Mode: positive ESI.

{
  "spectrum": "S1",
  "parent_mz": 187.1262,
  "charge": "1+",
  "peak_list": {"83.0856": [160, "C6H11+"], "88.0216": [999, "C3H6NS+"], "124.9649": 51, "187.1261": [499, "C9H19N2S+ (precursor)"]}
}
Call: Likely formula C9H18N2S ([M+H]+, ion C9H19N2S+). tR 4 s.
Possible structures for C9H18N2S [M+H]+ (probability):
3-cyclohexyl-1,1-dimethylthiourea, CN(C)C(=S)NC1CCCCC1 5%
N,4-diethyl-4-methyl-1,3-thiazinan-2-imine, CCN=C1NC(C)(CC)CCS1 3%
CSCC(N)=NC1CCCCC1 (in silico) 3%
not listed 89%

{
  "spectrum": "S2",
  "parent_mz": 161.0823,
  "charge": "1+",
  "peak_list": {"79.0292": [96, "C4H3N2+"], "92.0494": [98, "C6H6N+"], "93.0448": [529, "C5H5N2+"], "94.0403": 19, "94.0481": 37, "94.0531": 17, "95.0604": [190, "C5H7N2+"], "96.0444": 232, "105.0447": 19, "107.0606": [44, "C6H7N2+"], "108.0555": [65, "C5H6N3+"], "111.0552": 95, "119.0604": [184, "C7H7N2+"], "120.0557": [829, "C6H6N3+"], "121.0640": [239, "C6H7N3+•"], "122.0670": 17, "134.0711": [169, "C7H8N3+"], "136.0508": 52, "161.0825": [999, "C8H9N4+ (precursor)"]}
}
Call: Ion formula C8H9N4+; adduct and structure open. tR 13 s.

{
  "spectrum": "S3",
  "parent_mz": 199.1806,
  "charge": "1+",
  "peak_list": {"75.1000": 77, "83.0856": [136, "C6H11+"], "100.0755": [848, "C5H10NO+"], "199.1807": [999, "C11H23N2O+ (precursor)"]}
}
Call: Likely formula C11H22N2O ([M+H]+, ion C11H23N2O+). tR 20 s.
Possible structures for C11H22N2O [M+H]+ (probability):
O=CNCCCCNC1CCCCC1 (in silico) 7%
N-[3-(cyclohexylamino)propyl]acetamide, CC(=O)NCCCNC1CCCCC1 (in silico) 3%
not listed 90%

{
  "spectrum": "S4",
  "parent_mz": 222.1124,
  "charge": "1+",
  "peak_list": {"91.0543": [150, "C7H7+"], "92.0577": 12, "105.0701": 12, "107.0491": 22, "117.0698": [23, "C9H9+"], "118.0412": 18, "119.0492": [319, "C8H7O+"], "119.0856": [23, "C9H11+"], "120.0525": 30, "133.0648": [53, "C9H9O+"], "135.0440": [103, "C8H7O2+"], "136.0477": 13, "145.0647": [59, "C10H9O+"], "163.0390": [552, "C9H7O3+"], "163.0754": [322, "C10H11O2+"], "164.0425": 62, "164.0787": 51, "178.1226": [287, "C11H16NO+"], "179.1260": 47, "199.8835": 20, "204.1375": 13, "222.1127": [999, "C12H16NO3+ (precursor)"]}
}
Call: Ion formula C12H16NO3+; adduct and structure open. tR 38 s.

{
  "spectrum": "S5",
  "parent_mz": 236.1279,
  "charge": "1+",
  "peak_list": {"91.0542": [94, "C7H7+"], "105.0700": 30, "119.0491": [47, "C8H7O+"], "131.0853": 23, "149.0598": [64, "C9H9O2+"], "177.0546": [999, "C10H9O3+"], "177.0907": [496, "C11H13O2+"], "178.0585": 128, "178.0944": 74, "236.1282": [812, "C13H18NO3+ (precursor)"]}
}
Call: Ion formula C13H18NO3+; adduct and structure open. tR 38 s.

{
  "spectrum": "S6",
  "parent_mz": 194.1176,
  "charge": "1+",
  "peak_list": {"84.9599": 16, "89.0597": 85, "107.0495": [39, "C7H7O+"], "108.9610": 18, "109.9586": 119, "118.8803": 57, "120.8783": 213, "128.9507": 45, "133.0856": 18, "135.0440": [559, "C8H7O2+"], "136.0474": 60, "141.9702": 22, "142.9781": 21, "146.9612": 30, "149.0602": 18, "153.9485": 29, "170.9733": 28, "171.9590": 16, "179.9151": 18, "179.9505": 20, "194.1175": [999, "C11H16NO2+ (precursor)"]}
}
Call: Ion formula C11H16NO2+; adduct and structure open. tR 46 s.

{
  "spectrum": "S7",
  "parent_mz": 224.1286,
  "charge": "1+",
  "peak_list": {"79.0544": [105, "C6H7+"], "90.9767": 13, "91.0542": [61, "C7H7+"], "93.0699": [267, "C7H9+"], "94.0734": 18, "95.0492": 16, "113.9636": 54, "119.0491": [42, "C8H7O+"], "121.0647": [186, "C8H9O+"], "122.0680": 18, "125.0713": 13, "128.9506": 15, "155.9747": 97, "156.9831": 19, "159.9697": 15, "165.0546": [405, "C9H9O3+"], "165.0906": 14, "166.0579": 64, "174.9936": 20, "177.9564": 79, "200.9721": 53, "224.1282": [999, "C12H18NO3+ (precursor)"]}
}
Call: Ion formula C12H18NO3+; adduct and structure open. tR 54 s.

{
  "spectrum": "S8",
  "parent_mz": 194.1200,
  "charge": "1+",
  "peak_list": {"89.0598": 298, "107.0491": [31, "C7H7O+"], "107.0703": 18, "109.9586": 13, "133.0859": 85, "135.0440": [552, "C8H7O2+"], "136.0475": 75, "170.9730": 19, "194.1175": [999, "C11H16NO2+ (precursor)"]}
}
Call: Ion formula C11H16NO2+; adduct and structure open. tR 77 s.

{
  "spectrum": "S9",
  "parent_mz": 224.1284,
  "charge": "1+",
  "peak_list": {"79.0544": [108, "C6H7+"], "91.0544": [23, "C7H7+"], "93.0699": [346, "C7H9+"], "94.0729": 45, "95.0494": 19, "113.9637": 154, "119.0492": [32, "C8H7O+"], "121.0649": [212, "C8H9O+"], "131.9747": 19, "141.9585": 91, "155.9744": 128, "156.9828": 63, "159.9689": 140, "165.0546": [484, "C9H9O3+"], "165.0908": [23, "C10H13O2+"], "166.0584": 64, "174.9932": 23, "176.9805": 17, "177.9563": 92, "200.9723": 84, "206.9499": 19, "224.1283": [999, "C12H18NO3+ (precursor)"]}
}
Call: Ion formula C12H18NO3+; adduct and structure open. tR 77 s.

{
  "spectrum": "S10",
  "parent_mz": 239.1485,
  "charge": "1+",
  "peak_list": {"84.9599": 24, "89.0598": [999, "C4H9O2+"], "90.0634": 108, "90.9769": 30, "103.0381": 25, "107.0700": [46, "C4H11O3+"], "133.0860": [437, "C6H13O3+"], "151.0959": 23, "153.1099": 21, "158.0519": 26, "180.1009": 28, "193.9466": 26, "195.1223": [47, "C8H19O5+"], "215.9648": 23, "234.9620": 28, "239.1469": [39, "C10H23O6+ (precursor)"]}
}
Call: Ion formula C10H23O6+; adduct and structure open. Class: Organooxygen compounds. May be an in-source fragment. tR 123 s.

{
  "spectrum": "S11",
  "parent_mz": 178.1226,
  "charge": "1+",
  "peak_list": {"88.0216": 10, "91.0543": [157, "C7H7+"], "92.0574": 12, "116.0705": 11, "119.0492": [482, "C8H7O+"], "120.0526": 56, "128.9508": 10, "178.1226": [999, "C11H16NO+ (precursor)"]}
}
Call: Ion formula C11H16NO+; adduct and structure open. tR 171 s.

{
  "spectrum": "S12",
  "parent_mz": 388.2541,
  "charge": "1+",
  "peak_list": {"87.0443": [62, "C4H7O2+"], "89.0598": [999, "C4H9O2+ from *CCOCCO"], "133.0859": [806, "C6H13O3+ from *CCOCCOCCO"], "176.2200": 41, "177.1119": [242, "C8H17O4+ from *CCOCCOCCOCCO"], "235.8742": 41, "245.9554": 58, "340.8215": 86, "371.2287": [348, "C16H35O9+"], "381.4392": 46}
}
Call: Best structure, with high confidence: Octaethylene glycol, OCCOCCOCCOCCOCCOCCOCCOCCO (C16H34O9, [M+NH4]+). Class: Organooxygen compounds. tR 172 s.
Possible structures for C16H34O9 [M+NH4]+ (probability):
Octaethylene glycol, OCCOCCOCCOCCOCCOCCOCCOCCO 90%
not listed 10%

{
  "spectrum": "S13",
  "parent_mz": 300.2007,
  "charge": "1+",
  "peak_list": {"89.0598": [999, "C4H9O2+ from *CCOCCO"], "90.0631": 52, "133.0858": [580, "C6H13O3+ from *CCOCCOCCO"], "134.0891": 48, "177.1121": 167, "195.1228": 38, "239.1486": 31, "283.1746": [435, "C12H27O7+"], "284.1779": 82}
}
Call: Best structure, with high confidence: Hexaethylene glycol, OCCOCCOCCOCCOCCOCCO (C12H26O7, [M+NH4]+). Class: Organooxygen compounds. tR 175 s.
Possible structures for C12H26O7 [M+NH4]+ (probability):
Hexaethylene glycol, OCCOCCOCCOCCOCCOCCO 94%
not listed 6%

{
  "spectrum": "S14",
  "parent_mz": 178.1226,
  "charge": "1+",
  "peak_list": {"91.0542": [138, "C7H7+"], "92.0576": 13, "119.0491": [484, "C8H7O+"], "120.0524": 45, "178.1225": [999, "C11H16NO+ (precursor)"]}
}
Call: Ion formula C11H16NO+; adduct and structure open. tR 192 s.

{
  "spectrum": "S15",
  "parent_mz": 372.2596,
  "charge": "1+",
  "peak_list": {"89.0597": [999, "C4H9O2+"], "102.0052": 46, "107.0989": 51, "117.0548": [64, "C5H9O3+"], "133.0858": [931, "C6H13O3+"], "161.0486": 45, "177.1120": [116, "C8H17O4+"], "327.2025": [771, "C14H31O8+"], "328.2029": 88, "328.9268": 42, "372.2590": [82, "C16H38NO8+ (precursor)"]}
}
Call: Likely formula C16H34O8 ([M+NH4]+, ion C16H38NO8+). Class: Organooxygen compounds. tR 194 s.
Possible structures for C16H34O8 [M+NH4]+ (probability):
CCOCCOCCOCCOCCOCCOCCOCCO 30%
not listed 70%

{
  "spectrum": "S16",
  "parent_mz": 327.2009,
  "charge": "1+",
  "peak_list": {"87.0442": 34, "89.0598": [999, "C4H9O2+ from *CCOCCO"], "90.0630": 35, "117.0546": 21, "127.9787": 21, "133.0858": [517, "C6H13O3+ from *CCOCCOCCO"], "134.0891": 33, "177.1129": [128, "C8H17O4+ from *CCOCCOCCOCCO"], "239.1491": 23, "263.9037": 76, "327.2029": [69, "C14H31O8+ (precursor)"]}
}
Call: Best structure, with high confidence: heptaethylene glycol, OCCOCCOCCOCCOCCOCCOCCO (C14H30O8, [M+H]+). Class: Organooxygen compounds. tR 195 s.
Possible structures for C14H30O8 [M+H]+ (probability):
heptaethylene glycol, OCCOCCOCCOCCOCCOCCOCCO 96%
not listed 4%

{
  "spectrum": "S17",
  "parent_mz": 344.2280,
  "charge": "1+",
  "peak_list": {"87.0441": 31, "89.0597": [999, "C4H9O2+ from *CCOCCO"], "90.0631": 57, "133.0858": [692, "C6H13O3+ from *CCOCCOCCO"], "134.0892": 59, "177.1121": [164, "C8H17O4+ from *CCOCCOCCOCCO"], "221.1384": 27, "239.1489": 29, "283.1746": 29, "327.2009": [295, "C14H31O8+"], "328.2045": 71}
}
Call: Best structure, with high confidence: heptaethylene glycol, OCCOCCOCCOCCOCCOCCOCCO (C14H30O8, [M+NH4]+). Class: Organooxygen compounds. tR 197 s.
Possible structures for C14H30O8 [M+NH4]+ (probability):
heptaethylene glycol, OCCOCCOCCOCCOCCOCCOCCO 96%
not listed 4%

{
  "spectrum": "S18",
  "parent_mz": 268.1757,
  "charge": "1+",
  "peak_list": {"87.0441": [979, "C4H7O2+"], "89.0598": [999, "C4H9O2+"], "103.0754": [185, "C5H11O2+"], "106.8811": 36, "131.0702": [676, "C6H11O3+"], "133.0859": [291, "C6H13O3+"], "136.0618": 45, "165.1124": [73, "C7H17O4+"], "175.0968": [285, "C8H15O4+"], "177.1120": [247, "C8H17O4+"], "251.1487": [246, "C11H23O6+"], "268.1747": [136, "C11H26NO6+ (precursor)"]}
}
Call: Ion formula C11H26NO6+; adduct and structure open. tR 210 s.

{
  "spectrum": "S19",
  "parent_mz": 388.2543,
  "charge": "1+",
  "peak_list": {"87.0442": [43, "C4H7O2+"], "89.0598": [999, "C4H9O2+ from *CCOCCO"], "90.0631": 53, "133.0859": [663, "C6H13O3+ from *CCOCCOCCO"], "134.0893": 53, "177.1122": [197, "C8H17O4+ from *CCOCCOCCOCCO"], "178.1155": 22, "221.1388": 21, "283.1749": 31, "327.2010": 21, "371.2278": [231, "C16H35O9+"], "372.2313": 71}
}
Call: Best structure, with high confidence: Octaethylene glycol, OCCOCCOCCOCCOCCOCCOCCOCCO (C16H34O9, [M+NH4]+). Class: Organooxygen compounds. tR 215 s.
Possible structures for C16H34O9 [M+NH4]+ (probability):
Octaethylene glycol, OCCOCCOCCOCCOCCOCCOCCOCCO 90%
not listed 10%

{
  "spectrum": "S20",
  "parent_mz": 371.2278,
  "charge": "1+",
  "peak_list": {"87.0442": [55, "C4H7O2+"], "89.0598": [999, "C4H9O2+"], "90.0631": 20, "117.0551": 25, "133.0859": [611, "C6H13O3+"], "134.0894": 33, "177.1117": [128, "C8H17O4+"]}
}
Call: Ion formula C16H35O9+; adduct and structure open. Class: Organooxygen compounds. May be an in-source fragment of S19. tR 216 s.

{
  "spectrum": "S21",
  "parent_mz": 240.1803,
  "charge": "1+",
  "peak_list": {"80.8947": 32, "86.0732": 33, "93.0699": 31, "103.0755": [999, "C5H11O2+ from *CCOCCOC"], "104.0786": 63, "147.1015": [134, "C7H15O3+ from *CCOCCOCCOC"], "176.9315": 29, "194.9434": 280, "217.9591": 178, "223.1537": [77, "C10H23O5+"]}
}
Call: Best structure, with high confidence: Tetraglyme, COCCOCCOCCOCCOC (C10H22O5, [M+NH4]+). Class: Organooxygen compounds. tR 224 s.
Possible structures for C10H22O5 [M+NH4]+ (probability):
Tetraglyme, COCCOCCOCCOCCOC 92%
not listed 8%

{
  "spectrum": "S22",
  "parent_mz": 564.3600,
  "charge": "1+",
  "peak_list": {"87.0442": [68, "C4H7O2+"], "89.0598": [999, "C4H9O2+ from *CCOCCO"], "109.8977": 45, "126.0656": 52, "133.0859": [693, "C6H13O3+ from *CCOCCOCCO"], "177.1128": [180, "C8H17O4+ from *CCOCCOCCOCCO"], "321.2281": 53, "338.6560": 51, "360.1241": 54, "370.1993": 53, "375.4210": 55, "386.3059": 51, "411.2817": 56}
}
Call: Best structure, with high confidence: dodecaethylene glycol, OCCOCCOCCOCCOCCOCCOCCOCCOCCOCCOCCOCCO (C24H50O13, [M+NH4]+). Class: Organooxygen compounds. tR 229 s.
Possible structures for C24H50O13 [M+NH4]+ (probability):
dodecaethylene glycol, OCCOCCOCCOCCOCCOCCOCCOCCOCCOCCOCCOCCO 94%
not listed 6%

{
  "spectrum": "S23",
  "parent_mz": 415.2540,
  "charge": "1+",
  "peak_list": {"87.0442": [81, "C4H7O2+"], "89.0598": [999, "C4H9O2+"], "90.0632": 68, "133.0859": [537, "C6H13O3+"], "177.1120": [106, "C8H17O4+"]}
}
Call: [M+H]+ of C18H38O10. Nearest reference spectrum Nonaethylene glycol, C(CO)OCCOCCOCCOCCOCCOCCOCCOCCO; the fit is partial, so an isomer is as likely. Belongs to Organooxygen compounds. tR 230 s.

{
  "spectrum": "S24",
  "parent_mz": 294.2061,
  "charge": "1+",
  "peak_list": {"81.0701": [25, "C6H9+"], "90.9765": 120, "91.0543": [187, "C7H7+"], "93.0702": [17, "C7H9+"], "99.0809": [19, "C6H11O+"], "113.0671": 15, "119.0494": [126, "C8H7O+"], "120.0529": 15, "132.0996": 13, "158.9637": 17, "178.8382": 13, "226.9493": 17, "235.1334": [356, "C14H19O3+"], "236.1375": 54, "266.8943": 18, "294.2061": [999, "C17H28NO3+ (precursor)"]}
}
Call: Ion formula C17H28NO3+; adduct and structure open. tR 237 s.

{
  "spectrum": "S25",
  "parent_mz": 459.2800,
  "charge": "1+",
  "peak_list": {"87.0443": [105, "C4H7O2+"], "89.0598": [999, "C4H9O2+ from *CCOCCO"], "90.0630": 24, "90.9770": 21, "103.0388": [141, "C4H7O3+"], "103.0750": 21, "133.0859": [599, "C6H13O3+ from *CCOCCOCCO"], "177.1124": [112, "C8H17O4+ from *CCOCCOCCOCCO"], "271.8700": 20, "447.3480": 23}
}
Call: Best structure, with high confidence: decaethylene glycol, OCCOCCOCCOCCOCCOCCOCCOCCOCCOCCO (C20H42O11, [M+H]+). Class: Organooxygen compounds. tR 243 s.
Possible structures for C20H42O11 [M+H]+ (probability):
decaethylene glycol, OCCOCCOCCOCCOCCOCCOCCOCCOCCOCCO 90%
not listed 10%

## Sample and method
Acquired on: Q Exactive
Method: positive mode
Run type: blank
Title: Marine DOM Hawaii K-Bay Survey
